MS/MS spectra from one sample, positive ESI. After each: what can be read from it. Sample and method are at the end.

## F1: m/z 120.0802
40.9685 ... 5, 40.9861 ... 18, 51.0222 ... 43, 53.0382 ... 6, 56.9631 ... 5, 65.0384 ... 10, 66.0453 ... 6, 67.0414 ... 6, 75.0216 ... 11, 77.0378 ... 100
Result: Composition C8H10N+; not identified further. Class: Benzene and substituted derivatives. (p = 1.00). Retention time: 0.6 min.
Peak formulas, by exact mass: m/z 51.0222 C4H3+; m/z 53.0382 C4H5+; m/z 65.0384 C5H5+; m/z 77.0378 C6H5+

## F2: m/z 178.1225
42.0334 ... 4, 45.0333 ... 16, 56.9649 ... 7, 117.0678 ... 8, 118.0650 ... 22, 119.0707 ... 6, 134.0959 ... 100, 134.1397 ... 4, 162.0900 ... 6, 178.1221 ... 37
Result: Ion C11H16NO+, likely [M+H]+ of C11H15NO; structure open. (p = 0.91). Retention time: 0.7 min.
Peak formulas, by exact mass: m/z 45.0333 C2H5O+; m/z 118.0650 C8H8N+; m/z 134.0959 C9H12N+; m/z 162.0900 C10H12NO+; m/z 178.1221 C11H16NO+ precursor

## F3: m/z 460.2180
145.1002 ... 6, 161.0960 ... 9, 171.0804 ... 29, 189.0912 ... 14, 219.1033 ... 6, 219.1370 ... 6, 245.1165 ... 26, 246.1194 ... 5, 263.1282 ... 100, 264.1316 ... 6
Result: Ion C21H34NO10+, likely [M+NH4]+ of C21H30O10; structure open. (p = 0.97). Retention time: 0.9 min.
Peak formulas, by exact mass: m/z 145.1002 C11H13+; m/z 161.0960 C11H13O+; m/z 171.0804 C12H11O+; m/z 189.0912 C12H13O2+; m/z 219.1370 C14H19O2+; m/z 245.1165 C15H17O3+; m/z 263.1282 C15H19O4+

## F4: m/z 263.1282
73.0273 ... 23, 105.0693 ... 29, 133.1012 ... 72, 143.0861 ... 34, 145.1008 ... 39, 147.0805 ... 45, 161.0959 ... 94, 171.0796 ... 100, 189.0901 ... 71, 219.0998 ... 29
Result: Composition C15H19O4+; not identified further. (p = 1.00). Retention time: 0.9 min.
Peak formulas, by exact mass: m/z 73.0273 C3H5O2+; m/z 105.0693 C8H9+; m/z 133.1012 C10H13+; m/z 143.0861 C11H11+; m/z 145.1008 C11H13+; m/z 147.0805 C10H11O+; m/z 161.0959 C11H13O+; m/z 171.0796 C12H11O+; m/z 189.0901 C12H13O2+; m/z 219.0998 C13H15O3+

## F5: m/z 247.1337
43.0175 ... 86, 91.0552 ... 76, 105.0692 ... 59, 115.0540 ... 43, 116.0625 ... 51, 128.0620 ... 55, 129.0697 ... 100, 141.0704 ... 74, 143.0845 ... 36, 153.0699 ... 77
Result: Formula only (level 4): ion C15H19O3+; adduct uncertain. Retention time: 1.0 min.
Peak formulas, by exact mass: m/z 43.0175 C2H3O+; m/z 105.0692 C8H9+; m/z 115.0540 C9H7+; m/z 116.0625 C9H8+•; m/z 128.0620 C10H8+•; m/z 129.0697 C10H9+; m/z 141.0704 C11H9+; m/z 143.0845 C11H11+; m/z 153.0699 C12H9+

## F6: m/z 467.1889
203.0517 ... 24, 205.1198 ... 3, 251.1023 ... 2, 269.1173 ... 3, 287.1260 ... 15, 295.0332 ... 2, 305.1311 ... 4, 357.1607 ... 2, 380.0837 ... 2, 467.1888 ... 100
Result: Ion C21H32NaO10+, likely [M+Na]+ of C21H32O10; structure open. (p = 0.91). Retention time: 1.0 min.
Peak formulas, by exact mass: m/z 203.0517 C6H12NaO6+; m/z 205.1198 C11H18NaO2+; m/z 287.1260 C15H20NaO4+; m/z 467.1888 C21H32NaO10+ precursor

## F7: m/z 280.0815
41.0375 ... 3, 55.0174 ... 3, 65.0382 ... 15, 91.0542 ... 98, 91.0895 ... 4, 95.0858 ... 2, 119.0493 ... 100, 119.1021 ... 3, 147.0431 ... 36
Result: Composition C13H14NO6+; not identified further. Class: Carboxylic acids and derivatives. (p = 0.99). Retention time: 1.3 min.
Peak formulas, by exact mass: m/z 65.0382 C5H5+; m/z 91.0542 C7H7+; m/z 119.0493 C8H7O+; m/z 147.0431 C9H7O2+

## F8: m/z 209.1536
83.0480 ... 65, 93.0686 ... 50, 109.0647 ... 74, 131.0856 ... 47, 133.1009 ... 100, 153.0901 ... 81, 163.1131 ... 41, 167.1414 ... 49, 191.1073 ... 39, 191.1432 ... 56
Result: Composition C13H21O2+; not identified further. (p = 1.00). Retention time: 1.3 min.
Peak formulas, by exact mass: m/z 83.0480 C5H7O+; m/z 93.0686 C7H9+; m/z 109.0647 C7H9O+; m/z 131.0856 C10H11+; m/z 133.1009 C10H13+; m/z 153.0901 C9H13O2+; m/z 167.1414 C11H19O+; m/z 191.1432 C13H19O+

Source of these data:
Sample origin: Thapsia garganica
Preparation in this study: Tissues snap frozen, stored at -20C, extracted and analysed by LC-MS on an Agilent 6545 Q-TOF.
Title: Thapsia Chemical Defense
MassIVE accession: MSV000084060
